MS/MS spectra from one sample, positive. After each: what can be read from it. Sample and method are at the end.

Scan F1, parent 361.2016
strong (>30%): 127.0390 [C6H7O3+] 361.2009 [C21H29O5+ (precursor)]
medium (5-30%): 329.1748 [C20H25O4+] 269.1538 [C18H21O2+] 273.1122 [C16H17O4+] 159.1170 [C12H15+] 99.0441 [C5H7O2+] 311.1638 [C20H23O3+] 81.0700 [C6H9+] 343.1903 [C21H27O4+] 149.0598 [C9H9O2+] 201.1300 107.0855 [C8H11+] 255.1012
weak (<5%): 135.0804 [C9H11O+] 227.1068 [C15H15O2+] 203.1064 [C13H15O2+] 109.1013 [C8H13+] 95.0854 [C7H11+] 119.0855 [C9H11+]
Composition C21H29O5+; not identified further. Confidence 1.00. Retention time: 8.5 min.

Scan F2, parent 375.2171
strong (>30%): 375.2168 [C22H31O5+ (precursor)] 165.0911 [C10H13O2+] 147.0804 [C10H11O+] 119.0857 [C9H11+] 107.0855 [C8H11+] 109.0648 [C7H9O+] 151.0755 [C9H11O2+] 339.1959 [C22H27O3+] 95.0856 [C7H11+] 161.0962 [C11H13O+] 109.1012 [C8H13+] 357.2061 [C22H29O4+] 81.0701 [C6H9+] 95.0492 [C6H7O+] 93.0700 [C7H9+] 123.0806 [C8H11O+] 145.1012 [C11H13+] 121.1012 [C9H13+] 135.0804 [C9H11O+] 105.0700 [C8H9+] 283.1691 [C19H23O2+] 91.0542 [C7H7+] 175.1117 [C12H15O+] 133.1011 [C10H13+] 149.0962 [C10H13O+]
medium (5-30%): 116.0706 131.0856 [C10H11+] 157.1013 [C12H13+]
Composition C22H31O5+; not identified further. Confidence 1.00. Retention time: 8.5 min.

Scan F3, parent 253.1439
strong (>30%): 221.1174 [C13H17O3+] 129.0910 [C7H13O2+] 97.0648 [C6H9O+] 125.0598 [C7H9O2+] 151.0391 [C8H7O3+]
medium (5-30%): 253.1436 [C14H21O4+ (precursor)] 179.1067 [C11H15O2+] 191.1431 [C13H19O+] 193.1223 [C12H17O2+] 235.1694 161.0963 [C11H13O+] 133.1011 [C10H13+] 211.1325 [C12H19O3+] 83.0493 [C5H7O+]
weak (<5%): 203.1067 [C13H15O2+] 175.1119 [C12H15O+] 107.0855 [C8H11+]
Composition C14H21O4+; not identified further. Confidence 1.00. Retention time: 8.5 min.

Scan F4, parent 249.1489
strong (>30%): 249.1486 [C15H21O3+ (precursor)] 189.1274 [C13H17O+]
medium (5-30%): 217.1223 [C14H17O2+] 231.1382 [C15H19O2+] 137.0597 [C8H9O2+] 175.1117 [C12H15O+] 207.1382 [C13H19O2+] 171.1169 [C13H15+] 189.0911 [C12H13O2+] 123.0440 [C7H7O2+] 119.0856 [C9H11+] 105.0699 [C8H9+] 95.0492 [C6H7O+] 147.0805 [C10H11O+] 107.0856 [C8H11+] 161.0961 [C11H13O+] 203.1431 [C14H19O+] 145.1011 [C11H13+] 175.0755 [C11H11O2+] 217.0871 147.1170 [C11H15+] 157.1013 [C12H13+] 133.1011 [C10H13+] 81.0701 [C6H9+] 143.0856 [C11H11+] 109.0648 [C7H9O+] 93.0699 [C7H9+] 91.0542 [C7H7+]
Composition C15H21O3+; not identified further. Confidence 1.00. Retention time: 8.5 min.

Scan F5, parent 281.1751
strong (>30%): 217.1225 [C14H17O2+] 189.1274 [C13H17O+] 171.1169 [C13H15+]
medium (5-30%): 249.1486 [C15H21O3+] 281.1751 [C16H25O4+ (precursor)] 157.1012 263.1645 [C16H23O3+] 151.0755 [C9H11O2+] 119.0855 [C9H11+] 161.0962 [C11H13O+] 193.0861 [C11H13O3+] 175.1117 [C12H15O+] 105.0699 [C8H9+] 147.1168 [C11H15+] 133.1012 [C10H13+] 143.0857 [C11H11+] 107.0856 [C8H11+] 199.1117 [C14H15O+] 93.0699 [C7H9+] 95.0856 [C7H11+] 263.0703 147.0804 [C10H11O+] 109.1012 [C8H13+] 145.1013 [C11H13+] 245.1535 [C16H21O2+] 221.1531 [C14H21O2+] 221.1171 [C13H17O3+] 81.0700 [C6H9+]
Composition C16H25O4+; not identified further. Confidence 1.00. Retention time: 8.6 min.

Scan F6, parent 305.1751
strong (>30%): 305.1740 [C18H25O4+ (precursor)]
medium (5-30%): 287.1636 [C18H23O3+] 109.0649 [C7H9O+] 107.0856 [C8H11+] 247.1329 [C15H19O3+] 151.0755 [C9H11O2+] 161.0962 [C11H13O+] 245.1539 [C16H21O2+] 259.1688 [C17H23O2+] 135.0804 [C9H11O+] 109.1013 105.0699 [C8H9+] 93.0700 [C7H9+] 187.1118 [C13H15O+] 159.1169 133.1012 [C10H13+] 95.0855 [C7H11+] 245.1168 263.1636 119.0855 [C9H11+] 203.1067 [C13H15O2+] 123.0804 [C8H11O+] 125.0961 137.0961 [C9H13O+] 137.0599 [C8H9O2+] 81.0701 [C6H9+] 157.1013 [C12H13+] 121.1012 [C9H13+]
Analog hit: Dihydroartemisinin | CC1CCC2C(C)C(O)OC3OC4(C)CCC1C32OO4 | [M+H-2H2O]+ | delta +56.0262 | +C3H4O. That gives C18H25O4+. The formula is firmer than the structure. Retention time: 8.6 min.

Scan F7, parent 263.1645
strong (>30%): 263.1641 [C16H23O3+ (precursor)] 161.0962 [C11H13O+] 133.1012 [C10H13+] 119.0856 [C9H11+] 105.0700 [C8H9+]
medium (5-30%): 175.1119 [C12H15O+] 159.1169 [C12H15+] 109.1013 [C8H13+] 109.0285 [C6H5O2+] 245.1539 [C16H21O2+] 185.1325 [C14H17+] 107.0856 [C8H11+] 157.1013 [C12H13+] 203.1433 [C14H19O+] 203.1067 [C13H15O2+] 145.1012 [C11H13+] 221.1175 [C13H17O3+] 187.1118 [C13H15O+] 109.0649 [C7H9O+] 93.0699 [C7H9+] 147.0805 [C10H11O+] 143.0856 [C11H11+] 135.0805 [C9H11O+] 83.0493 [C5H7O+] 179.1067 [C11H15O2+] 189.0910 [C12H13O2+] 149.0962 [C10H13O+] 81.0700 [C6H9+]
Composition C16H23O3+; not identified further. Confidence 1.00. Retention time: 8.6 min.

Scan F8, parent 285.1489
strong (>30%): 225.1279 [C16H17O+] 285.1492 [C18H21O3+ (precursor)] 211.0959
medium (5-30%): 267.1381 [C18H19O2+] 183.1168 [C14H15+] 243.1381 [C16H19O2+] 179.0705 [C10H11O3+] 109.0648 [C7H9O+] 229.0863 [C14H13O3+] 197.1326 [C15H17+] 81.0701 [C6H9+] 119.0856 [C9H11+] 133.1012 [C10H13+] 239.1436 [C17H19O+] 95.0855 [C7H11+] 105.0700 [C8H9+] 211.0756 [C14H11O2+] 183.0807 [C13H11O+] 161.0961 [C11H13O+] 109.1012 [C8H13+] 93.0699 [C7H9+] 147.1170 [C11H15+] 107.0856 [C8H11+] 121.1012 [C9H13+] 157.1013 [C12H13+] 210.1039
weak (<5%): 145.1013 [C11H13+] 135.0805 [C9H11O+]
Composition C18H21O3+; not identified further. Confidence 1.00. Retention time: 8.6 min.

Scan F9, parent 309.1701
strong (>30%): 127.0754 [C7H11O2+] 95.0492 [C6H7O+] 155.0704 [C8H11O3+] 85.0649 [C5H9O+]
medium (5-30%): 141.0546 [C7H9O3+] 109.0649 [C7H9O+] 107.0857 [C8H11+] 95.0856 [C7H11+] 231.1382 [C15H19O2+] 291.1594 [C17H23O4+] 277.1440 [C16H21O4+] 109.1013 [C8H13+] 217.1224 [C14H17O2+] 309.1676 [C17H25O5+ (precursor)] 189.1274 [C13H17O+] 121.1012 [C9H13+] 81.0701 [C6H9+] 291.1955 119.0856 [C9H11+] 93.0699 [C7H9+] 249.1489 [C15H21O3+] 149.0961 [C10H13O+] 175.1116 [C12H15O+] 157.1011 [C12H13+] 83.0857 [C6H11+] 171.1168 [C13H15+] 133.1013 [C10H13+] 135.0805 [C9H11O+]
Composition C17H25O5+; not identified further. Confidence 0.98. Retention time: 8.6 min.

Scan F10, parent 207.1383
strong (>30%): 207.1380 [C13H19O2+ (precursor)]
medium (5-30%): 147.1168 [C11H15+] 137.0597 [C8H9O2+] 85.0285 [C4H5O2+] 119.0855 [C9H11+] 123.1168 [C9H15+] 189.1275 [C13H17O+] 171.1169 [C13H15+] 151.0754 [C9H11O2+] 105.0699 [C8H9+] 161.1326 [C12H17+]
weak (<5%): 121.1012 [C9H13+] 165.1274 [C11H17O+] 149.0962 [C10H13O+] 81.0701 [C6H9+] 107.0856 [C8H11+] 137.1325 [C10H17+] 147.0804 [C10H11O+] 145.1011 [C11H13+] 109.0648 [C7H9O+] 133.1012 [C10H13+] 95.0856 [C7H11+] 93.0700 [C7H9+] 123.0805 [C8H11O+] 163.1118 [C11H15O+] 95.0492 [C6H7O+] 91.0543 [C7H7+] 131.0856 [C10H11+]
Composition C13H19O2+; not identified further. Confidence 1.00. Retention time: 8.6 min.

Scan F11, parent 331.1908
strong (>30%): 113.0598 [C6H9O2+] 331.1908 [C20H27O4+ (precursor)] 229.1345 303.1702
medium (5-30%): 217.1590 [C15H21O+] 135.0805 [C9H11O+] 107.0856 [C8H11+] 271.1432 257.1302 109.1012 [C8H13+] 313.1804 [C20H25O3+] 153.0911 [C9H13O2+] 299.1386 165.0911 [C10H13O2+] 161.0963 [C11H13O+] 267.1213 81.0701 [C6H9+] 95.0492 [C6H7O+] 163.0753 [C10H11O2+] 195.1017 [C11H15O3+] 119.0857 [C9H11+] 105.0699 [C8H9+] 133.1013 [C10H13+] 235.0963 [C13H15O4+] 109.0650 [C7H9O+] 93.0700 [C7H9+] 271.1707 159.0806 [C11H11O+]
Composition C20H27O4+; not identified further. Confidence 1.00. Retention time: 8.6 min.

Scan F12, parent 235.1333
strong (>30%): 151.0755 [C9H11O2+] 235.1330 [C14H19O3+ (precursor)] 123.1168 [C9H15+] 151.1118 [C10H15O+] 83.0493 [C5H7O+] 95.0856 [C7H11+] 175.1118 [C12H15O+] 161.1326 [C12H17+] 189.1274 [C13H17O+] 161.0963 [C11H13O+] 133.1012 [C10H13+]
medium (5-30%): 137.0961 [C9H13O+] 119.0856 [C9H11+] 81.0701 [C6H9+] 123.0805 [C8H11O+] 83.0129 [C4H3O2+] 217.1228 [C14H17O2+] 139.0390 [C7H7O3+] 109.1013 [C8H13+] 85.0286 [C4H5O2+] 111.0441 [C6H7O2+] 207.1381 [C13H19O2+] 107.0856 [C8H11+] 193.1222 [C12H17O2+] 217.1585 179.1067 [C11H15O2+] 105.0700 [C8H9+] 121.1012 [C9H13+]
Composition C14H19O3+; not identified further. Confidence 1.00. Retention time: 8.7 min.

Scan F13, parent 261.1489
strong (>30%): 261.1489 [C16H21O3+ (precursor)] 187.1119 [C13H15O+]
medium (5-30%): 201.1276 [C14H17O+] 243.1385 [C16H19O2+] 133.1013 [C10H13+] 187.1327 145.1012 [C11H13+] 105.0700 [C8H9+] 173.0963 [C12H13O+] 159.1170 [C12H15+] 159.0805 [C11H11O+] 161.0963 [C11H13O+] 215.1432 [C15H19O+] 173.1327 [C13H17+] 81.0701 [C6H9+] 157.1012 [C12H13+] 201.0908 [C13H13O2+] 131.0858 [C10H11+] 109.1013 [C8H13+] 183.1169 [C14H15+] 160.0884 [C11H12O+•] 107.0855 [C8H11+] 119.0857 [C9H11+] 95.0856 [C7H11+] 95.0492 [C6H7O+] 243.1004 219.1383 [C14H19O2+] 133.0645 [C9H9O+]
Composition C16H21O3+; not identified further. Confidence 1.00. Retention time: 8.7 min.

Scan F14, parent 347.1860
strong (>30%): 347.1855 [C20H27O5+ (precursor)] 329.1750 [C20H25O4+] 81.0701 [C6H9+] 107.0856 [C8H11+] 95.0856 [C7H11+] 109.1012 [C8H13+] 113.0598 [C6H9O2+]
medium (5-30%): 93.0700 [C7H9+] 119.0855 [C9H11+] 105.0700 [C8H9+] 121.1012 [C9H13+] 269.1540 [C18H21O2+] 135.0804 [C9H11O+] 149.0960 [C10H13O+] 159.1170 [C12H15+] 145.1012 [C11H13+] 287.1648 [C18H23O3+] 187.1118 [C13H15O+] 147.0805 [C10H11O+] 301.1801 [C19H25O3+] 109.0649 [C7H9O+] 121.0649 [C8H9O+] 311.1646 [C20H23O3+] 283.1693 [C19H23O2+] 151.0754 [C9H11O2+] 133.1013 [C10H13+] 137.0963 [C9H13O+] 123.0804 [C8H11O+]
Composition C20H27O5+; not identified further. Confidence 1.00. Retention time: 8.7 min.

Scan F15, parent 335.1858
strong (>30%): 335.1848 [C19H27O5+ (precursor)] 107.0856 [C8H11+] 303.1597 [C18H23O4+] 109.1013 [C8H13+] 95.0856 [C7H11+] 109.0648 [C7H9O+] 317.1747 [C19H25O4+] 133.1012 [C10H13+] 93.0700 [C7H9+] 135.0805 [C9H11O+] 121.1012 [C9H13+] 119.0856 [C9H11+] 81.0701 [C6H9+]
medium (5-30%): 145.1012 [C11H13+] 131.0857 [C10H11+] 233.1173 [C14H17O3+] 123.0804 [C8H11O+] 159.1168 [C12H15+] 105.0699 [C8H9+] 187.1119 [C13H15O+] 161.0963 [C11H13O+] 275.1643 [C17H23O3+] 299.2009 149.0963 [C10H13O+] 271.1692 [C18H23O2+] 173.0962 [C12H13O+] 299.1647 [C19H23O3+] 171.1168 [C13H15+]
Composition C19H27O5+; not identified further. Confidence 1.00. Retention time: 8.7 min.

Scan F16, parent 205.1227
strong (>30%): 149.0598 [C9H9O2+] 205.1225 [C13H17O2+ (precursor)] 85.0286 [C4H5O2+] 145.1012 [C11H13+]
medium (5-30%): 163.1119 [C11H15O+] 187.1118 [C13H15O+] 113.0597 [C6H9O2+] 159.1169 [C12H15+] 131.0855 [C10H11+] 135.1168 [C10H15+] 121.1012 [C9H13+] 159.0806 [C11H11O+] 119.0856 [C9H11+] 105.0700 [C8H9+] 107.0856 [C8H11+] 135.0804 [C9H11O+] 161.0960 [C11H13O+] 121.0649 [C8H9O+]
weak (<5%): 177.1274 [C12H17O+] 117.0698 [C9H9+] 95.0492 [C6H7O+] 147.0805 [C10H11O+] 93.0700 [C7H9+] 91.0543 [C7H7+] 173.0960 [C12H13O+] 177.0911 [C11H13O2+] 145.0651 [C10H9O+]
Composition C13H17O2+; not identified further. Confidence 1.00. Retention time: 8.7 min.

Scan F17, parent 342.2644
strong (>30%): 85.0286 [C4H5O2+] 342.2642 [C19H36NO4+ (precursor)]
medium (5-30%): 283.1906 [C16H27O4+] 157.0497 [C7H9O4+] 181.1587 [C12H21O+]
Lipid: CAR 12:1 (C19H35NO4, [M+H]+). Retention time: 8.7 min.

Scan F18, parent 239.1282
strong (>30%): 125.0962 [C8H13O+] 85.0286 [C4H5O2+] 137.0962 [C9H13O+] 179.1068 [C11H15O2+] 221.1174 [C13H17O3+] 95.0856 [C7H11+] 107.0856 [C8H11+] 239.1273 [C13H19O4+ (precursor)] 161.0963 [C11H13O+] 97.0649 [C6H9O+] 139.0754 [C8H11O2+] 163.0755 [C10H11O2+]
medium (5-30%): 197.1173 [C11H17O3+] 203.1067 [C13H15O2+] 121.0649 [C8H9O+] 113.0962 [C7H13O+] 153.0911 [C9H13O2+] 155.1067 [C9H15O2+] 109.1013 [C8H13+] 109.0649 [C7H9O+] 133.1013 [C10H13+] 83.0493 [C5H7O+] 111.0441 [C6H7O2+] 181.0861 [C10H13O3+] 151.1119 [C10H15O+] 93.0699 [C7H9+] 119.0856 [C9H11+] 135.0805 [C9H11O+]
Composition C13H19O4+; not identified further. Confidence 1.00. Retention time: 8.7 min.

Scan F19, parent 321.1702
strong (>30%): 197.0808 [C10H13O4+] 249.1486 [C15H21O3+] 321.1693 [C18H25O5+ (precursor)] 109.0648 [C7H9O+] 107.0856 [C8H11+]
medium (5-30%): 303.1592 [C18H23O4+] 99.0441 [C5H7O2+] 261.1487 [C16H21O3+] 153.0912 [C9H13O2+] 111.0442 [C6H7O2+] 125.0961 [C8H13O+] 289.1435 [C17H21O4+] 151.0756 [C9H11O2+] 109.1013 [C8H13+] 247.1334 [C15H19O3+] 135.0804 [C9H11O+] 93.0699 [C7H9+] 195.1015 [C11H15O3+] 303.1956 175.1118 [C12H15O+] 243.1384 [C16H19O2+] 121.1012 [C9H13+] 95.0855 [C7H11+] 187.1116 [C13H15O+] 161.0962 [C11H13O+] 229.1220 [C15H17O2+] 159.1169 [C12H15+] 133.1014 [C10H13+]
Composition C18H25O5+; not identified further. Confidence 1.00. Retention time: 8.7 min.

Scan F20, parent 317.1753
strong (>30%): 317.1748 [C19H25O4+ (precursor)] 225.1276 [C16H17O+]
medium (5-30%): 243.1383 [C16H19O2+] 285.1489 [C18H21O3+] 299.1643 [C19H23O3+] 257.1534 [C17H21O2+] 197.1327 [C15H17+] 135.0805 [C9H11O+] 299.2009 107.0857 [C8H11+] 109.0648 [C7H9O+] 119.0856 [C9H11+] 145.1012 [C11H13+] 93.0699 [C7H9+] 81.0701 [C6H9+] 105.0700 [C8H9+] 133.1013 [C10H13+] 137.0598 [C8H9O2+] 171.1168 [C13H15+] 173.0962 [C12H13O+] 271.1694 [C18H23O2+] 207.1172 [C16H15+] 201.1276 [C14H17O+] 109.1013 [C8H13+] 157.1015 [C12H13+] 95.0856 [C7H11+] 187.1119 [C13H15O+] 159.1169 [C12H15+]
Composition C19H25O4+; not identified further. Confidence 0.99. Retention time: 8.7 min.

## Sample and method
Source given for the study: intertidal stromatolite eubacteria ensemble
Acquired on: Q Exactive
This injection: setting: marine water; site: S9; material: pool water (dissolved organic matter); method: C18 reverse phase, positive ESI, Q Exactive
Project: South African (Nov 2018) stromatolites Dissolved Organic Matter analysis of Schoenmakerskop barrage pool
